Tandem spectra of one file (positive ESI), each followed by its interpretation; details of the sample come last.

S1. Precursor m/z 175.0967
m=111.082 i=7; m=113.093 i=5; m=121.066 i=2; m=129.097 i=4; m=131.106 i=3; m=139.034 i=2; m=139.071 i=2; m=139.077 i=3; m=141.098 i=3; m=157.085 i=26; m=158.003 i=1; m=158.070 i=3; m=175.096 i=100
Likely formula C8H14O4 ([M+H]+, ion C8H15O4+). Observed at 2.6 min.
Possible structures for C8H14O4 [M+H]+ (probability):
- Suberic acid, O=C(O)CCCCCCC(=O)O 29%
- none of these 71%
Peaks:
- 111.082 C7H11O+
- 121.066 C8H9O+
- 131.106 C7H15O2+
- 139.077 C8H11O2+
- 157.085 C8H13O3+
- 175.096 C8H15O4+ precursor

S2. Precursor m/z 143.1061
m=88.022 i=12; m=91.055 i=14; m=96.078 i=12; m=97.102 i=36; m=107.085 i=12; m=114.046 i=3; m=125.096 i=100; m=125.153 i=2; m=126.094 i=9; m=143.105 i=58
Likely formula C8H14O2 ([M+H]+, ion C8H15O2+). Observed at 2.7 min.
Possible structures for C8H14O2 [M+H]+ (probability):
- CCCC1CCCC(=O)O1 11%
- 2-hydroxy-2,5,5-trimethylcyclopentan-1-one, CC1(C)CCC(C)(O)C1=O 4%
- gamma-Octanolactone, CCCCC1CCC(=O)O1 3%
- 3,6-Octanedione, CCC(=O)CCC(=O)CC 3%
- none of these 79%
Peaks:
- 91.055 C7H7+
- 97.102 C7H13+
- 107.085 C8H11+
- 125.096 C8H13O+
- 143.105 C8H15O2+ precursor

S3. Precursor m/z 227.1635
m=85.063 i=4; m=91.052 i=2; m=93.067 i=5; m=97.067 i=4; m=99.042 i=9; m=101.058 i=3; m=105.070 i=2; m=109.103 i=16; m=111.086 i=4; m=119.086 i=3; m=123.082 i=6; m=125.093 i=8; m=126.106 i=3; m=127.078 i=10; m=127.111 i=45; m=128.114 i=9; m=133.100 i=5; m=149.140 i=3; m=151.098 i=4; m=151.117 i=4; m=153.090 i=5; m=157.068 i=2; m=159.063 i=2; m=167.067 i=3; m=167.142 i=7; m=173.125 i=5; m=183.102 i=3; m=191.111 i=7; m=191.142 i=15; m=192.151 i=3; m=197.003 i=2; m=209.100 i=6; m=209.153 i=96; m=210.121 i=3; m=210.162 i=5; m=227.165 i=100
Likely formula C13H22O3 ([M+H]+, ion C13H23O3+). Observed at 3.0 min.
Peaks:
- 109.103 C8H13+
- 127.111 C8H15O+
- 133.100 C10H13+
- 153.090 C9H13O2+
- 167.142 C11H19O+
- 191.142 C13H19O+
- 209.153 C13H21O2+
- 227.165 C13H23O3+ precursor

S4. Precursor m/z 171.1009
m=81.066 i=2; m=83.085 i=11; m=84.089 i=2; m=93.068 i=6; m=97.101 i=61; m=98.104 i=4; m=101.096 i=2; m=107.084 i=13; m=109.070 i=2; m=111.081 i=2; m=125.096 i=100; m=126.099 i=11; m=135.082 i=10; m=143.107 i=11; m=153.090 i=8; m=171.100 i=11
The ion is C9H15O3+. Observed at 3.1 min.
Possible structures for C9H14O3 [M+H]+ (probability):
- 3-butyl-3-methyloxolane-2,5-dione, CCCCC1(C)CC(=O)OC1=O 5%
- 3,3,4,4-tetramethyloxane-2,6-dione, CC1(C)CC(=O)OC(=O)C1(C)C 5%
- 3-methyl-3-propyloxane-2,6-dione, CCCC1(C)CCC(=O)OC1=O 3%
- none of these 87%
Peaks:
- 83.085 C6H11+
- 93.068 C7H9+
- 97.101 C7H13+
- 107.084 C8H11+
- 125.096 C8H13O+
- 135.082 C9H11O+
- 143.107 C8H15O2+
- 153.090 C9H13O2+

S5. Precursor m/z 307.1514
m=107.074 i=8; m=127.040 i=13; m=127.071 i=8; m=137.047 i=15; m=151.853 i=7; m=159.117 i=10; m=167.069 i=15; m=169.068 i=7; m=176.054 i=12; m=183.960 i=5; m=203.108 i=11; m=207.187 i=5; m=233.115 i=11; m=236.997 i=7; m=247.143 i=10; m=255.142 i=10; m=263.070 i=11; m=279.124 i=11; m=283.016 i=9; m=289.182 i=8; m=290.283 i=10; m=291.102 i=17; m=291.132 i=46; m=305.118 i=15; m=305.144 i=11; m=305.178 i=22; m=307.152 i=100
No annotation. Observed at 3.2 min.

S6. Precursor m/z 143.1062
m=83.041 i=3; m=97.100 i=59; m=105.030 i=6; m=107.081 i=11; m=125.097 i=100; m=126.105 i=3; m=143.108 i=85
Likely formula C8H14O2 ([M+H]+, ion C8H15O2+). Observed at 3.3 min.
Possible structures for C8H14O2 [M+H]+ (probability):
- CCCC1CCCC(=O)O1 29%
- gamma-Octanolactone, CCCCC1CCC(=O)O1 12%
- none of these 59%
Peaks:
- 97.100 C7H13+
- 125.097 C8H13O+
- 143.108 C8H15O2+ precursor

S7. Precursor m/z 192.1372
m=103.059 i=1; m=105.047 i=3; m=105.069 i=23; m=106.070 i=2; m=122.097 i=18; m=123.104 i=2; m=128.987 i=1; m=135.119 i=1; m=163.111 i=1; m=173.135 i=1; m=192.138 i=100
Likely formula C12H17NO ([M+H]+, ion C12H18NO+). Observed at 3.8 min.
Possible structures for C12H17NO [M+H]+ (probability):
- N-Phenethylisobutyramide, CC(C)C(=O)NCCc1ccccc1 24%
- C4 0 N-Acyl 2-phenylethylamine, CCCC(=O)NCCc1ccccc1 13%
- none of these 63%
Peaks:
- 105.069 C8H9+
- 122.097 C8H12N+
- 135.119 C10H15+
- 163.111 C11H15O+
- 192.138 C12H18NO+ precursor

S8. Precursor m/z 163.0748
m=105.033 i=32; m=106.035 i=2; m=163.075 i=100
The ion is C10H11O2+. Observed at 4.0 min.
Possible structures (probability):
- Allyl benzoate, C=CCOC(=O)c1ccccc1 as [M+H]+ 38%
- Benzoylacetone, CC(=O)CC(=O)c1ccccc1 as [M+H]+ 11%
- 3-hydroxypropyl benzoate, O=C(OCCCO)c1ccccc1 as [M+H-H2O]+ 6%
- none of these 45%
Peaks:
- 105.033 C7H5O+
- 163.075 C10H11O2+ precursor

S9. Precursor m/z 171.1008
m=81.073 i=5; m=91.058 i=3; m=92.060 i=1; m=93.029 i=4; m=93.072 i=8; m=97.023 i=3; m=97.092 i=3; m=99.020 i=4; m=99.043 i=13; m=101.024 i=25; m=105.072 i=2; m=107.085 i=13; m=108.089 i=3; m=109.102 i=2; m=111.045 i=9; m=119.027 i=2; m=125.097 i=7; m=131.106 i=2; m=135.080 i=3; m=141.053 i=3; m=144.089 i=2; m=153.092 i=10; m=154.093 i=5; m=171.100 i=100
The ion is C9H15O3+. Observed at 4.1 min.
Peaks:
- 93.072 C7H9+
- 99.043 C5H7O2+
- 101.024 C4H5O3+
- 105.072 C8H9+
- 107.085 C8H11+
- 109.102 C8H13+
- 111.045 C6H7O2+
- 125.097 C8H13O+
- 135.080 C9H11O+
- 141.053 C7H9O3+
- 153.092 C9H13O2+
- 171.100 C9H15O3+ precursor

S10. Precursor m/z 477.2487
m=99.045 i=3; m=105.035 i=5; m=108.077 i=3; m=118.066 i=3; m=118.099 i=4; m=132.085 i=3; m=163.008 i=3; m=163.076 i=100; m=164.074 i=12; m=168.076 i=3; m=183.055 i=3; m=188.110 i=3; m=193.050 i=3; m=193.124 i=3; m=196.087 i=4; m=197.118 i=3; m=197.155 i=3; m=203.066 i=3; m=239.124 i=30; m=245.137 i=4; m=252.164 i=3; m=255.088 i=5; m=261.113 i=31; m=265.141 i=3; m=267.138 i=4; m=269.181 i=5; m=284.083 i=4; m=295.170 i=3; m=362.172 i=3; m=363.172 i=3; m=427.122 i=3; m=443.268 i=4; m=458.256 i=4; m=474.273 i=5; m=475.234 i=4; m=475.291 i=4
Likely formula C13H18O4 ([2M+H]+, ion C26H37O8+). This ion alone may not settle the call. Observed at 4.1 min.
Peaks:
- 163.076 C10H11O2+
- 255.088 C12H15O6+
- 261.113 C15H17O4+

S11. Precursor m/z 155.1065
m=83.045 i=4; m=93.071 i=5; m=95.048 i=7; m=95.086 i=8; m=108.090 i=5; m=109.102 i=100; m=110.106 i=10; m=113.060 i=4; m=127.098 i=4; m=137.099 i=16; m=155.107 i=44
Likely formula C9H14O2 ([M+H]+, ion C9H15O2+). Observed at 4.3 min.
Possible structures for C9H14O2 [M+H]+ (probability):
- 2-nonen-4-olide, CCCCCC1C=CC(=O)O1 43%
- 2-butan-2-yl-2,3-dihydropyran-6-one, CCC(C)C1CC=CC(=O)O1 5%
- 2-butyl-3-methyl-2H-furan-5-one, CCCCC1OC(=O)C=C1C 3%
- none of these 49%
Peaks:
- 93.071 C7H9+
- 95.048 C6H7O+
- 95.086 C7H11+
- 109.102 C8H13+
- 155.107 C9H15O2+ precursor

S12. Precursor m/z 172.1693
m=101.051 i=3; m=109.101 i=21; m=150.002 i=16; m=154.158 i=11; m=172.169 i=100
Likely formula C10H21NO ([M+H]+, ion C10H22NO+). Observed at 4.6 min.
Possible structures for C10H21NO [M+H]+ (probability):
- 1-[(1R,2S)-2-(dimethylamino)-1-methylcyclopentyl]ethanol, CC(O)C1(C)CCCC1N(C)C 7%
- 2-(dimethylamino)-3,5-dimethylcyclohexan-1-ol, CC1CC(C)C(N(C)C)C(O)C1 3%
- [1-[(dimethylamino)methyl]cyclohexyl]methanol, CN(C)CC1(CO)CCCCC1 3%
- none of these 87%
Peaks:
- 109.101 C8H13+
- 154.158 C10H20N+
- 172.169 C10H22NO+ precursor

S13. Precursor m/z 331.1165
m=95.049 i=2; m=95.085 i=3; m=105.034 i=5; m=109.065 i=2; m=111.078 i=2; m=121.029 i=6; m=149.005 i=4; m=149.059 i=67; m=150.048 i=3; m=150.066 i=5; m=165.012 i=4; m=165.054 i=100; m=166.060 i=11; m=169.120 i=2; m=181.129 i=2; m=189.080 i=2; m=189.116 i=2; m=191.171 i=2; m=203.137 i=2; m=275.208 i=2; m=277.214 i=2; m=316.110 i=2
Likely formula C18H18O6 ([M+H]+, ion C18H19O6+). Observed at 4.7 min.
Possible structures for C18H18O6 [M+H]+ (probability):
- O=C(OCCOCCOC(=O)c1ccc(O)cc1)c1ccccc1 (in silico) 15%
- O=C(OCCOCCOC(=O)c1ccccc1O)c1ccccc1 (in silico) 3%
- none of these 82%
Peaks:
- 105.034 C7H5O+
- 121.029 C7H5O2+
- 149.059 C9H9O2+
- 165.054 C9H9O3+

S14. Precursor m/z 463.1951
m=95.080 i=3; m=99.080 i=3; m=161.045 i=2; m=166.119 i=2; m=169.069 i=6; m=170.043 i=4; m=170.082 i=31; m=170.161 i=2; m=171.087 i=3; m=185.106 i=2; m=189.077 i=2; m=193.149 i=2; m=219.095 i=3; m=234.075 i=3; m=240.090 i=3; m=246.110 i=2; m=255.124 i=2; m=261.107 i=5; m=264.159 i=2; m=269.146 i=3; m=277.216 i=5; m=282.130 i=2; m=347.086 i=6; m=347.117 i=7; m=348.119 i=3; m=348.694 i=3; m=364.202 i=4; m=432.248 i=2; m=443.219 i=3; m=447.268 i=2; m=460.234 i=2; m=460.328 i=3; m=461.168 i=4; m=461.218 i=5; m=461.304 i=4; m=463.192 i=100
No confident match or formula. Observed at 4.8 min.

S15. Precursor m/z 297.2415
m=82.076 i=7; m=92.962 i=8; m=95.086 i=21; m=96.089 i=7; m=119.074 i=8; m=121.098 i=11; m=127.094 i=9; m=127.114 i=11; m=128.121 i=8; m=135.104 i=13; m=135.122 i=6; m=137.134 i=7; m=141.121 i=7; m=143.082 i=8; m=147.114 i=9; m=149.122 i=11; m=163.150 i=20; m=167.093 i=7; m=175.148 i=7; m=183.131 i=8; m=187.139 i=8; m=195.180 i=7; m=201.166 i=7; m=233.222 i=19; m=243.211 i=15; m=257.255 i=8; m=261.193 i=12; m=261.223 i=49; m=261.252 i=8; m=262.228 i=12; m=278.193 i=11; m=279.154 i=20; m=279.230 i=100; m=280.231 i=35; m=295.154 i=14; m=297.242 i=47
The ion is C18H33O3+. Observed at 4.9 min.
Peaks:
- 95.086 C7H11+
- 127.114 C8H15O+
- 163.150 C12H19+
- 201.166 C15H21+
- 243.211 C18H27+
- 261.223 C18H29O+
- 279.230 C18H31O2+
- 297.242 C18H33O3+ precursor

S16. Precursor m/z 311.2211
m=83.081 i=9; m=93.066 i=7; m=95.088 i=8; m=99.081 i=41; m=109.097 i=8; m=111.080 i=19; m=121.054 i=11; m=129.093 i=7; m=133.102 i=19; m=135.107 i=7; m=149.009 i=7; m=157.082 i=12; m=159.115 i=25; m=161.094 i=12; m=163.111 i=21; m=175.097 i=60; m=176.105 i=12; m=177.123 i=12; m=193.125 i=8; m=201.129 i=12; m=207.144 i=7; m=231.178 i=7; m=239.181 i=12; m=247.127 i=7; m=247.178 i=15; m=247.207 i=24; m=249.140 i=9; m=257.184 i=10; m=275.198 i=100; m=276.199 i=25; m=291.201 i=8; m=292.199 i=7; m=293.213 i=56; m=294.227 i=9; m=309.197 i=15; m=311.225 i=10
The ion is C18H31O4+. Observed at 4.9 min.
Peaks:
- 99.081 C6H11O+
- 111.080 C7H11O+
- 133.102 C10H13+
- 163.111 C11H15O+
- 175.097 C8H15O4+
- 239.181 C18H23+
- 247.207 C17H27O+
- 275.198 C18H27O2+
- 293.213 C18H29O3+
- 311.225 C18H31O4+ precursor

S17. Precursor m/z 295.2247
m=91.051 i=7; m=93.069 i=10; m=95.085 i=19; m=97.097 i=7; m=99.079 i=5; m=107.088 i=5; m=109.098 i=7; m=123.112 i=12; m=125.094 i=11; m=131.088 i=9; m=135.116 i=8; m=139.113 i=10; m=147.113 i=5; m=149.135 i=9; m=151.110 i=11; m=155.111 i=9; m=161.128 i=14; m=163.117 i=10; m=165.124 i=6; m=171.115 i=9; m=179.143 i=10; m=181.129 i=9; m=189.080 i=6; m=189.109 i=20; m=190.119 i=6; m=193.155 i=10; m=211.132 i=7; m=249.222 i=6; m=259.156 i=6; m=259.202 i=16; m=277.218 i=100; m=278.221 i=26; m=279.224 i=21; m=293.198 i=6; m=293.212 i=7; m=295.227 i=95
The ion is C18H31O3+. Observed at 5.2 min.
Peaks:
- 93.069 C7H9+
- 95.085 C7H11+
- 99.079 C6H11O+
- 135.116 C10H15+
- 139.113 C9H15O+
- 151.110 C10H15O+
- 179.143 C12H19O+
- 211.132 C12H19O3+
- 249.222 C17H29O+
- 277.218 C18H29O2+
- 295.227 C18H31O3+ precursor

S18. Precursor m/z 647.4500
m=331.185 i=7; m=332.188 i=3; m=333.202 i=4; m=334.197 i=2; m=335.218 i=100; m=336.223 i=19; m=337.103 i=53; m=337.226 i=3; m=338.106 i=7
The ion is C36H64NaO8+. Observed at 5.4 min.
Peaks:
- 331.185 C18H28NaO4+
- 333.202 C18H30NaO4+
- 335.218 C18H32NaO4+

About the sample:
Source: Homo sapiens
MS platform: maXis
Preparation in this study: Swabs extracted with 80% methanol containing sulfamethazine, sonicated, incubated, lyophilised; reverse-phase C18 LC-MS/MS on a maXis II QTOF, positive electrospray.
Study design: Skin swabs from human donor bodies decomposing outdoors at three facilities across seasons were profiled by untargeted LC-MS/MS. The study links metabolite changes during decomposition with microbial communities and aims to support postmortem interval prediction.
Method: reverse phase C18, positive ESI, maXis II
Treatment: decomposition of donor body outdoors
Material: skin swab
Extract: 80% methanol
Clinical group: deceased
Study: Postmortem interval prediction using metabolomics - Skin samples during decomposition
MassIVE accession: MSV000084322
